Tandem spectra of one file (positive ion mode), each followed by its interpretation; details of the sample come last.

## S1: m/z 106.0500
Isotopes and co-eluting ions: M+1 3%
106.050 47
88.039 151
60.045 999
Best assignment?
SERINE, NC(CO)C(=O)O; C3H7NO3, [M+H]+. No standard was run. Likely class: Carboxylic acids and derivatives. RT 538 s. Energy setting: 30.
Peaks: 106.050 C3H8NO3+ precursor; 88.039 C3H6NO2+ (H2O lost); 60.045 C2H6NO+ (CH2O2 lost)
Ranked candidates for C3H7NO3 [M+H]+: SERINE, NC(CO)C(=O)O, p=0.92; other, p=0.08

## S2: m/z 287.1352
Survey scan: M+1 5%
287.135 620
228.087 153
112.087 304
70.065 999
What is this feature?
Ion formula C11H19N4O5+; adduct and structure open. Likely class: Carboxylic acids and derivatives. RT 538 s. Energy setting: 30.
Peaks: 287.135 C11H19N4O5+ precursor; 228.087 C10H14NO5+ (CH5N3 lost); 112.087 C5H10N3+ (C6H9NO5 lost); 70.065 C4H8N+

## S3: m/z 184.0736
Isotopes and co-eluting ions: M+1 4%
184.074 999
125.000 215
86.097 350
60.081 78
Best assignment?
Ion formula C5H15NO4P+; adduct and structure open. RT 538 s. Energy setting: 30.
Peaks: 184.074 C5H15NO4P+ precursor; 125.000 C2H6O4P+ (C3H9N lost); 86.097 C5H12N+ (H3PO4 lost); 60.081 C3H10N+ (C2H5O4P lost)

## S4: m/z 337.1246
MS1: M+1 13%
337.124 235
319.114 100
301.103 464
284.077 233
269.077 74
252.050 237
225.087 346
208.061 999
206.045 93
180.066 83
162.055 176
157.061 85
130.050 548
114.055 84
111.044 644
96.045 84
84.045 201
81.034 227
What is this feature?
Ion C12H21N2O9+, likely [M+H]+ of C12H20N2O9; structure open. Likely class: Carboxylic acids and derivatives. RT 538 s. Energy setting: 30.
Peaks: 337.124 C12H21N2O9+ precursor; 319.114 C12H19N2O8+ (H2O lost); 301.103 C12H17N2O7+ (2 H2O lost); 284.077 C12H14NO7+ (2 H2O + NH3 lost); 269.077 C11H13N2O6+ (CH8O3 lost); 252.050 C11H10NO6+ (CH11NO3 lost); 225.087 C10H13N2O4+ (C2H8O5 lost); 208.061 C10H10NO4+ (C2H11NO5 lost); 206.045 C10H8NO4+ (C2H13NO5 lost); 180.066 C9H10NO3+ (C3H11NO6 lost); 162.055 C9H8NO2+ (C3H13NO7 lost); 157.061 C6H9N2O3+ (C6H12O6 lost); 130.050 C5H8NO3+; 114.055 C5H8NO2+; 111.044 C6H7O2+; 96.045 C5H6NO+; 84.045 C4H6NO+; 81.034 C5H5O+

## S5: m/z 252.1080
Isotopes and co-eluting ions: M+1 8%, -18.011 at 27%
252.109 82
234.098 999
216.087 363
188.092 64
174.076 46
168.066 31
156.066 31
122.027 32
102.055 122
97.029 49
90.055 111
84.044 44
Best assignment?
Ion C9H18NO7+, likely [M+H]+ of C9H17NO7; structure open. Likely class: Carboxylic acids and derivatives. RT 538 s. Energy setting: 30.
Peaks: 252.109 C9H18NO7+ precursor; 234.098 C9H16NO6+ (H2O lost); 216.087 C9H14NO5+ (2 H2O lost); 188.092 C8H14NO4+ (CH2O2 + H2O lost); 174.076 C7H12NO4+ (C2H6O3 lost); 102.055 C4H8NO2+ (C5H10O5 lost); 97.029 C5H5O2+ (C4H13NO5 lost); 90.055 C3H8NO2+ (C6H10O5 lost); 84.044 C4H6NO+ (C5H12O6 lost)
Ranked candidates for C9H17NO7 [M+H]+: N-(1-Deoxy-1-fructosyl)alanine, CC(NCC1(O)OC(CO)C(O)C1O)C(=O)O, p=0.21; N-(1-deoxy-fructopyranos-1-yl)-alanine betaine, CC(NCC1(O)OCC(O)C(O)C1O)C(=O)O, p=0.16; CC(NC(C=O)C(O)C(O)C(O)CO)C(=O)O, p=0.14; CC(NCC(=O)C(O)C(O)C(O)CO)C(=O)O, p=0.04; other, p=0.45

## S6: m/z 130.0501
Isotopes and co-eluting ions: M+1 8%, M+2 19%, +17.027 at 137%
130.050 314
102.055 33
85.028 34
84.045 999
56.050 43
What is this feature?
Ion formula C5H8NO3+; adduct and structure open. May be an in-source fragment. RT 539 s. Energy setting: 30.
Peaks: 130.050 C5H8NO3+ precursor; 84.045 C4H6NO+ (CH2O2 lost); 56.050 C3H6N+ (C2H2O3 lost)

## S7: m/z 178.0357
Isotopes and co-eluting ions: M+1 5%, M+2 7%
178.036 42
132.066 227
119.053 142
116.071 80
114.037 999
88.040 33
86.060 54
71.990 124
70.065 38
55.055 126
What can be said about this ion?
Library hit: sulforaphane; C6H11NOS2; [M+H]+; CS(=O)CCCCN=C=S. (Organosulfur compounds / Sulfoxides). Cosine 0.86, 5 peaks. RT 539 s. Energy setting: 30.
Peaks: 178.036 C6H12NOS2+ precursor; 119.053 C5H11OS+ (piece *CCCCS(C)=O); 114.037 C5H8NS+ (piece *CCCCN=C=S); 71.990 C2H2NS+ (C4H10OS lost); 55.055 C4H7+ (C2H5NOS2 lost)

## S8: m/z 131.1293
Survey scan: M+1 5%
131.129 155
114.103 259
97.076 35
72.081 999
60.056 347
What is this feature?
Ion formula C5H15N4+; adduct and structure open. Likely class: Organonitrogen compounds. May be an in-source fragment. RT 539 s. Energy setting: 30.
Peaks: 131.129 C5H15N4+ precursor; 114.103 C5H12N3+ (NH3 lost); 72.081 C4H10N+ (CH5N3 lost)

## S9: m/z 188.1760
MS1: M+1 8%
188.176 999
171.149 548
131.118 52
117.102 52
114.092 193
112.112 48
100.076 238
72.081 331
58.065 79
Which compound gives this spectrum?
N8-Acetylspermidine, CC(=O)NCCCCNCCCN; C9H21N3O, [M+H]+. No standard was run. Likely class: Carboximidic acids and derivatives. RT 539 s. Energy setting: 30.
Peaks: 188.176 C9H22N3O+ precursor; 171.149 C9H19N2O+ (NH3 lost); 131.118 C6H15N2O+ (piece *NCCCCNC(C)=O); 117.102 C5H13N2O+ (C4H9N lost); 114.092 C6H12NO+ (piece *CCCCNC(C)=O); 112.112 C7H14N+ (C2H8N2O lost); 100.076 C5H10NO+ (piece *CCCNC(C)=O); 72.081 C4H10N+ (C5H12N2O lost); 58.065 C3H8N+ (C6H14N2O lost)
Ranked candidates for C9H21N3O [M+H]+: N8-Acetylspermidine, CC(=O)NCCCCNCCCN, p=0.96; other, p=0.04

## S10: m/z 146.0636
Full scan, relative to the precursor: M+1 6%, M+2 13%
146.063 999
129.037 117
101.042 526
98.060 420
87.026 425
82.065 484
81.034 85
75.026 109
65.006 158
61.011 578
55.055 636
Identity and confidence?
Ion formula C6H12NOS+; adduct and structure open. Likely class: Sulfoxides. RT 539 s. Energy setting: 30.
Peaks: 146.063 C6H12NOS+ precursor; 129.037 C6H9OS+ (NH3 lost); 101.042 C5H9S+ (CH3NO lost); 98.060 C5H8NO+ (CH4S lost); 87.026 C4H7S+ (C2H5NO lost); 82.065 C5H8N+ (CH4OS lost); 81.034 C5H5O+ (CH7NS lost); 75.026 C3H7S+ (C3H5NO lost); 65.006 CH5OS+ (C5H7N lost); 61.011 C2H5S+ (C4H7NO lost); 55.055 C4H7+ (C2H5NOS lost)

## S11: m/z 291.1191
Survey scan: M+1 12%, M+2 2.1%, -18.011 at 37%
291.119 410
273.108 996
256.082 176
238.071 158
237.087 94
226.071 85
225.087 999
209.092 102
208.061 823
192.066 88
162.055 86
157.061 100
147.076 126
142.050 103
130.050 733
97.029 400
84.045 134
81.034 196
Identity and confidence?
Ion formula C11H19N2O7+; adduct and structure open. Likely class: Carboxylic acids and derivatives. RT 540 s. Energy setting: 30.
Peaks: 291.119 C11H19N2O7+ precursor; 273.108 C11H17N2O6+ (H2O lost); 256.082 C11H14NO6+ (H2O + NH3 lost); 238.071 C11H12NO5+ (2 H2O + NH3 lost); 237.087 C11H13N2O4+ (3 H2O lost); 226.071 C10H12NO5+ (CH7NO2 lost); 225.087 C10H13N2O4+ (CH6O3 lost); 209.092 C10H13N2O3+ (CH6O4 lost); 208.061 C10H10NO4+ (CH9NO3 lost); 192.066 C10H10NO3+ (CH9NO4 lost); 162.055 C9H8NO2+ (C2H11NO5 lost); 157.061 C6H9N2O3+ (C5H10O4 lost); 147.076 C5H11N2O3+ (C6H8O4 lost); 142.050 C6H8NO3+ (C5H11NO4 lost); 130.050 C5H8NO3+ (C6H11NO4 lost); 97.029 C5H5O2+ (C6H14N2O5 lost); 84.045 C4H6NO+; 81.034 C5H5O+

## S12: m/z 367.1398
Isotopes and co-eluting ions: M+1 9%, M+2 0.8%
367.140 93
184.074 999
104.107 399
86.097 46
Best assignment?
Ion formula C10H29N2O8P2+; adduct and structure open. This ion alone may not settle the call. RT 540 s. Energy setting: 30.
Peaks: 367.140 C10H29N2O8P2+ precursor; 184.074 C5H15NO4P+ (C5H14NO4P lost); 104.107 C5H14NO+; 86.097 C5H12N+

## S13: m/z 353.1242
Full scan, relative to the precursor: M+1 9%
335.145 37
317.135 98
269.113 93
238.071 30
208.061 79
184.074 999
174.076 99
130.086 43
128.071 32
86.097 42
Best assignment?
Unassigned. RT 540 s. Energy setting: 30.

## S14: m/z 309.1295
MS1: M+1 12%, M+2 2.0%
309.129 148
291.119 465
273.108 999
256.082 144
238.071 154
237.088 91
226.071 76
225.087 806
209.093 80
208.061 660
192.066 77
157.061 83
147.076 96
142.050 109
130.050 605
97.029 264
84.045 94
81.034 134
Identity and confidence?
Ion C11H21N2O8+, likely [M+H]+ of C11H20N2O8; structure open. Likely class: Carboxylic acids and derivatives. RT 540 s. Energy setting: 30.
Peaks: 309.129 C11H21N2O8+ precursor; 291.119 C11H19N2O7+ (H2O lost); 273.108 C11H17N2O6+ (2 H2O lost); 256.082 C11H14NO6+ (2 H2O + NH3 lost); 238.071 C11H12NO5+ (H9NO3 lost); 237.088 C11H13N2O4+ (H8O4 lost); 226.071 C10H12NO5+ (CH9NO3 lost); 225.087 C10H13N2O4+ (CH8O4 lost); 209.093 C10H13N2O3+ (CH8O5 lost); 208.061 C10H10NO4+ (CH11NO4 lost); 192.066 C10H10NO3+ (CH11NO5 lost); 157.061 C6H9N2O3+ (C5H12O5 lost); 147.076 C5H11N2O3+ (C6H10O5 lost); 142.050 C6H8NO3+ (C5H13NO5 lost); 130.050 C5H8NO3+ (C6H13NO5 lost); 97.029 C5H5O2+; 84.045 C4H6NO+; 81.034 C5H5O+
Ranked candidates for C11H20N2O8 [M+H]+: NC(=O)CCC(NCC(=O)C(O)C(O)C(O)CO)C(=O)O, p=0.45; NC(=O)CCC(NC(C=O)C(O)C(O)C(O)CO)C(=O)O (in silico), p=0.03; other, p=0.52

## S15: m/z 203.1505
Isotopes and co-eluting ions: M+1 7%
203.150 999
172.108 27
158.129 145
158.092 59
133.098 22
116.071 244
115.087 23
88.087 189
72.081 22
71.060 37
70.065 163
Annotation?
Ion formula C8H19N4O2+; adduct and structure open. Likely class: Carboxylic acids and derivatives. May be an in-source fragment. RT 540 s. Energy setting: 30.
Peaks: 203.150 C8H19N4O2+ precursor; 172.108 C7H14N3O2+ (CH5N lost); 158.129 C7H16N3O+ (CH3NO lost); 158.092 C6H12N3O2+ (C2H7N lost); 133.098 C5H13N2O2+ (C3H6N2 lost); 116.071 C5H10NO2+ (C3H9N3 lost); 115.087 C5H11N2O+ (C3H8N2O lost); 88.087 C3H10N3+ (C5H9NO2 lost); 72.081 C4H10N+ (C4H9N3O2 lost); 71.060 C3H7N2+ (C5H12N2O2 lost); 70.065 C4H8N+ (C4H11N3O2 lost)

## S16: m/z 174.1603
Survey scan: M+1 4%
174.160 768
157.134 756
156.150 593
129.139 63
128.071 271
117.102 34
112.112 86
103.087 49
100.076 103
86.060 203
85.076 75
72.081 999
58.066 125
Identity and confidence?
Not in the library, but it fragments like 3-hydroxypropionyl spermidine (NCCCNCCCCNC(=O)CCO) offset by -44.0262 = -C2H4O. Ion C8H20N3O+, neutral C8H19N3O. The formula is firmer than the structure. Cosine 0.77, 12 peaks. RT 540 s. Energy setting: 30.
Peaks: 174.160 C8H20N3O+ precursor; 157.134 C8H17N2O+ (NH3 lost); 156.150 C8H18N3+ (H2O lost); 129.139 C7H17N2+ (CH3NO lost); 117.102 C5H13N2O+ (C3H7N lost); 112.112 C7H14N+ (CH6N2O lost); 103.087 C4H11N2O+ (C4H9N lost); 100.076 C5H10NO+ (C3H10N2 lost); 86.060 C4H8NO+ (C4H12N2 lost); 72.081 C4H10N+ (C4H10N2O lost); 58.066 C3H8N+ (C5H12N2O lost)

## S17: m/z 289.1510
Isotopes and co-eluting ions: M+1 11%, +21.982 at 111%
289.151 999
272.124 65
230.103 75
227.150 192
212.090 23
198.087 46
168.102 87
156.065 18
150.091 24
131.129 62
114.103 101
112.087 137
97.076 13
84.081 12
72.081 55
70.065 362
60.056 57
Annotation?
Ion C11H21N4O5+, likely [M+H]+ of C11H20N4O5; structure open. RT 540 s. Energy setting: 30.
Peaks: 289.151 C11H21N4O5+ precursor; 272.124 C11H18N3O5+ (NH3 lost); 230.103 C10H16NO5+ (CH5N3 lost); 227.150 C10H19N4O2+ (CH2O3 lost); 198.087 C8H12N3O3+ (C3H9NO2 lost); 168.102 C9H14NO2+ (C2H7N3O3 lost); 156.065 C7H10NO3+ (C4H11N3O2 lost); 150.091 C9H12NO+ (C2H9N3O4 lost); 131.129 C5H15N4+ (C6H6O5 lost); 114.103 C5H12N3+ (C6H9NO5 lost); 112.087 C5H10N3+ (C6H11NO5 lost); 72.081 C4H10N+; 70.065 C4H8N+

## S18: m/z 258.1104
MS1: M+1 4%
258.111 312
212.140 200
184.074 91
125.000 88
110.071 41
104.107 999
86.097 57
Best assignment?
[M]+, C8H21NO6P, C[N+](C)(C)CCOP(=O)(O)OCC(O)CO, Glycero-3-phosphocholine [level 2]. Class: Lipids and lipid-like molecules > Glycerophospholipids. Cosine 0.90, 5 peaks. RT 541 s. Energy setting: 30.
Peaks: 258.111 C8H21NO6P+ precursor; 184.074 C5H15NO4P+ (C3H6O2 lost); 125.000 C2H6O4P+ (C6H15NO2 lost); 104.107 C5H14NO+ (C3H7O5P lost); 86.097 C5H12N+ (C3H9O6P lost)

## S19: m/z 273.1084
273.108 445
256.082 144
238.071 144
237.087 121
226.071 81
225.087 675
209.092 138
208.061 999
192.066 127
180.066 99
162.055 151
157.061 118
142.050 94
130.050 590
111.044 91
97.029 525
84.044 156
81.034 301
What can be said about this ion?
Ion formula C11H17N2O6+; adduct and structure open. Likely class: Carboxylic acids and derivatives. RT 541 s. Energy setting: 30.
Peaks: 273.108 C11H17N2O6+ precursor; 256.082 C11H14NO6+ (NH3 lost); 238.071 C11H12NO5+ (H2O + NH3 lost); 237.087 C11H13N2O4+ (2 H2O lost); 226.071 C10H12NO5+ (CH5NO lost); 225.087 C10H13N2O4+ (CH4O2 lost); 209.092 C10H13N2O3+ (CH2O2 + H2O lost); 208.061 C10H10NO4+ (CH7NO2 lost); 192.066 C10H10NO3+ (CH7NO3 lost); 180.066 C9H10NO3+ (C2H7NO3 lost); 162.055 C9H8NO2+ (C2H9NO4 lost); 157.061 C6H9N2O3+ (C5H8O3 lost); 142.050 C6H8NO3+ (C5H9NO3 lost); 130.050 C5H8NO3+ (C6H9NO3 lost); 111.044 C6H7O2+ (C5H10N2O4 lost); 97.029 C5H5O2+ (C6H12N2O4 lost); 84.044 C4H6NO+ (C7H11NO5 lost); 81.034 C5H5O+ (C6H12N2O5 lost)

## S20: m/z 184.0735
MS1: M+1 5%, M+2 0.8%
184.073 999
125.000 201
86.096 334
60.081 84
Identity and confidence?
Ion formula C5H15NO4P+; adduct and structure open. RT 541 s. Energy setting: 30.
Peaks: 184.073 C5H15NO4P+ precursor; 125.000 C2H6O4P+ (C3H9N lost); 86.096 C5H12N+ (H3PO4 lost); 60.081 C3H10N+ (C2H5O4P lost)

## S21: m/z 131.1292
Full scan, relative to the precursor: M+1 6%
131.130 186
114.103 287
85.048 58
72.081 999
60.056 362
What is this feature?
Ion formula C5H15N4+; adduct and structure open. Likely class: Organonitrogen compounds. RT 542 s. Energy setting: 30.
Peaks: 131.130 C5H15N4+ precursor; 114.103 C5H12N3+ (NH3 lost); 72.081 C4H10N+ (CH5N3 lost)

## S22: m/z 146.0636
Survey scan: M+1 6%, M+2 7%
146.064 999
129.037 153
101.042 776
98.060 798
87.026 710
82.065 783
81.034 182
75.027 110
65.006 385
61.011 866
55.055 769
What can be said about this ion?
Ion formula C6H12NOS+; adduct and structure open. Likely class: Sulfoxides. RT 543 s. Energy setting: 30.
Peaks: 146.064 C6H12NOS+ precursor; 129.037 C6H9OS+ (NH3 lost); 101.042 C5H9S+ (CH3NO lost); 98.060 C5H8NO+ (CH4S lost); 87.026 C4H7S+ (C2H5NO lost); 82.065 C5H8N+ (CH4OS lost); 81.034 C5H5O+ (CH7NS lost); 75.027 C3H7S+ (C3H5NO lost); 65.006 CH5OS+ (C5H7N lost); 61.011 C2H5S+ (C4H7NO lost); 55.055 C4H7+ (C2H5NOS lost)

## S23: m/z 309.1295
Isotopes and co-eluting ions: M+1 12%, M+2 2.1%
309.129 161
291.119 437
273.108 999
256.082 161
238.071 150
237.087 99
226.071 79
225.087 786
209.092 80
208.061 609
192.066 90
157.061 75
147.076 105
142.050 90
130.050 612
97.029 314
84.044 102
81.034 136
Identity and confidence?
Ion C11H21N2O8+, likely [M+H]+ of C11H20N2O8; structure open. Likely class: Carboxylic acids and derivatives. RT 543 s. Energy setting: 30.
Peaks: 309.129 C11H21N2O8+ precursor; 291.119 C11H19N2O7+ (H2O lost); 273.108 C11H17N2O6+ (2 H2O lost); 256.082 C11H14NO6+ (2 H2O + NH3 lost); 238.071 C11H12NO5+ (H9NO3 lost); 237.087 C11H13N2O4+ (H8O4 lost); 226.071 C10H12NO5+ (CH9NO3 lost); 225.087 C10H13N2O4+ (CH8O4 lost); 209.092 C10H13N2O3+ (CH8O5 lost); 208.061 C10H10NO4+ (CH11NO4 lost); 192.066 C10H10NO3+ (CH11NO5 lost); 157.061 C6H9N2O3+ (C5H12O5 lost); 147.076 C5H11N2O3+ (C6H10O5 lost); 142.050 C6H8NO3+ (C5H13NO5 lost); 130.050 C5H8NO3+ (C6H13NO5 lost); 97.029 C5H5O2+; 84.044 C4H6NO+; 81.034 C5H5O+
Ranked candidates for C11H20N2O8 [M+H]+: NC(=O)CCC(NCC(=O)C(O)C(O)C(O)CO)C(=O)O, p=0.45; NC(=O)CCC(NC(C=O)C(O)C(O)C(O)CO)C(=O)O (in silico), p=0.03; other, p=0.52

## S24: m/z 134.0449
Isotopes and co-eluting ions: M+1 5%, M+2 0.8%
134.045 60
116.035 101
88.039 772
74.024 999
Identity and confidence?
Aspartic acid, NC(CC(=O)O)C(=O)O; C4H7NO4, [M+H]+. No standard was run. Likely class: Carboxylic acids and derivatives. RT 543 s. Energy setting: 30.
Peaks: 134.045 C4H8NO4+ precursor; 116.035 C4H6NO3+ (H2O lost); 88.039 C3H6NO2+ (CH2O2 lost); 74.024 C2H4NO2+ (C2H4O2 lost)
Ranked candidates for C4H7NO4 [M+H]+: Aspartic acid, NC(CC(=O)O)C(=O)O, p=0.97; other, p=0.03

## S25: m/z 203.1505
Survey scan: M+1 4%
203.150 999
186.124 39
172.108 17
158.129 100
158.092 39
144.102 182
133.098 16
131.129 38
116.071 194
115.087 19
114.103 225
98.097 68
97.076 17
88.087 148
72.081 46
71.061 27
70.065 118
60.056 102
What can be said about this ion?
Ion formula C8H19N4O2+; adduct and structure open. Likely class: Carboxylic acids and derivatives. May be an in-source fragment. RT 544 s. Energy setting: 30.
Peaks: 203.150 C8H19N4O2+ precursor; 186.124 C8H16N3O2+ (NH3 lost); 172.108 C7H14N3O2+ (CH5N lost); 158.129 C7H16N3O+ (CH3NO lost); 158.092 C6H12N3O2+ (C2H7N lost); 144.102 C7H14NO2+ (CH5N3 lost); 133.098 C5H13N2O2+ (C3H6N2 lost); 131.129 C5H15N4+ (C3H4O2 lost); 116.071 C5H10NO2+ (C3H9N3 lost); 115.087 C5H11N2O+ (C3H8N2O lost); 114.103 C5H12N3+ (C3H7NO2 lost); 98.097 C6H12N+ (C2H7N3O2 lost); 97.076 C5H9N2+ (C3H10N2O2 lost); 88.087 C3H10N3+ (C5H9NO2 lost); 72.081 C4H10N+ (C4H9N3O2 lost); 71.061 C3H7N2+ (C5H12N2O2 lost); 70.065 C4H8N+ (C4H11N3O2 lost)

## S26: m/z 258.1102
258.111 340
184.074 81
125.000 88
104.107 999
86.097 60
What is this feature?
[M]+, C8H21NO6P, C[N+](C)(C)CCOP(=O)(O)OCC(O)CO, Glycero-3-phosphocholine [level 2]. Belongs to Lipids and lipid-like molecules / Glycerophospholipids. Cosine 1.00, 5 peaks. RT 544 s. Energy setting: 30.
Peaks: 258.111 C8H21NO6P+ precursor; 184.074 C5H15NO4P+ (C3H6O2 lost); 125.000 C2H6O4P+ (C6H15NO2 lost); 104.107 C5H14NO+ (C3H7O5P lost); 86.097 C5H12N+ (C3H9O6P lost)

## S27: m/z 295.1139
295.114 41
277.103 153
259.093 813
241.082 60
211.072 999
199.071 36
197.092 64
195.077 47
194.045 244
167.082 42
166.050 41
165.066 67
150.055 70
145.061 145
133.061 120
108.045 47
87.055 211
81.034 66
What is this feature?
Ion C10H19N2O8+, likely [M+H]+ of C10H18N2O8; structure open. Likely class: Carboxylic acids and derivatives. RT 545 s. Energy setting: 30.
Peaks: 295.114 C10H19N2O8+ precursor; 277.103 C10H17N2O7+ (H2O lost); 259.093 C10H15N2O6+ (2 H2O lost); 241.082 C10H13N2O5+ (3 H2O lost); 211.072 C9H11N2O4+ (CH8O4 lost); 197.092 C9H13N2O3+ (CH6O5 lost); 195.077 C9H11N2O3+ (CH8O5 lost); 194.045 C9H8NO4+ (CH11NO4 lost); 167.082 C8H11N2O2+ (C2H8O6 lost); 166.050 C8H8NO3+ (C2H11NO5 lost); 165.066 C8H9N2O2+ (C2H10O6 lost); 150.055 C8H8NO2+ (C2H11NO6 lost); 145.061 C5H9N2O3+ (C5H10O5 lost); 133.061 C4H9N2O3+ (C6H10O5 lost); 108.045 C6H6NO+ (C4H13NO7 lost); 87.055 C3H7N2O+; 81.034 C5H5O+
Ranked candidates for C10H18N2O8 [M+H]+: Fructose-asparagine, NC(=O)CC(NCC(=O)C(O)C(O)C(O)CO)C(=O)O, p=0.31; NC(=O)CC(NCC1(O)OCC(O)C(O)C1O)C(=O)O, p=0.04; NC(=O)CC(NC(C=O)C(O)C(O)C(O)CO)C(=O)O (in silico), p=0.04; other, p=0.61

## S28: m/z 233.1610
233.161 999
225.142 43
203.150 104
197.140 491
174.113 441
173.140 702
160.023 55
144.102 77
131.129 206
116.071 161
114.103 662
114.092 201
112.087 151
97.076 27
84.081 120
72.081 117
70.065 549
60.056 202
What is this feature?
Ion C9H21N4O3+, likely [M+H]+ of C9H20N4O3; structure open. RT 545 s. Energy setting: 30.
Peaks: 233.161 C9H21N4O3+ precursor; 203.150 C8H19N4O2+ (CH2O lost); 197.140 C9H17N4O+ (2 H2O lost); 174.113 C8H16NO3+ (CH5N3 lost); 173.140 C7H17N4O+ (C2H4O2 lost); 144.102 C7H14NO2+ (C2H7N3O lost); 131.129 C5H15N4+ (C4H6O3 lost); 116.071 C5H10NO2+ (C4H11N3O lost); 114.103 C5H12N3+ (C4H9NO3 lost); 114.092 C6H12NO+ (C3H9N3O2 lost); 112.087 C5H10N3+ (C4H11NO3 lost); 84.081 C5H10N+ (C4H11N3O3 lost); 72.081 C4H10N+ (C5H11N3O3 lost); 70.065 C4H8N+ (C5H13N3O3 lost)
Ranked candidates for C9H20N4O3 [M+H]+: N=C(N)NCCCCNC(=O)CC(O)CO (in silico), p=0.21; other, p=0.79

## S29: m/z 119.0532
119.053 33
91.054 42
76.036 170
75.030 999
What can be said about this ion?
Unknown. RT 545 s. Energy setting: 30.

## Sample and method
Species: Arabidopsis thaliana
Acquired on: Thermo Q Exactive HF hybrid Orbitrap
Material: plant tissue
Method: HILIC amide, positive mode
Dataset: Arabidopsis Nit1 knockout metabolomics
Repository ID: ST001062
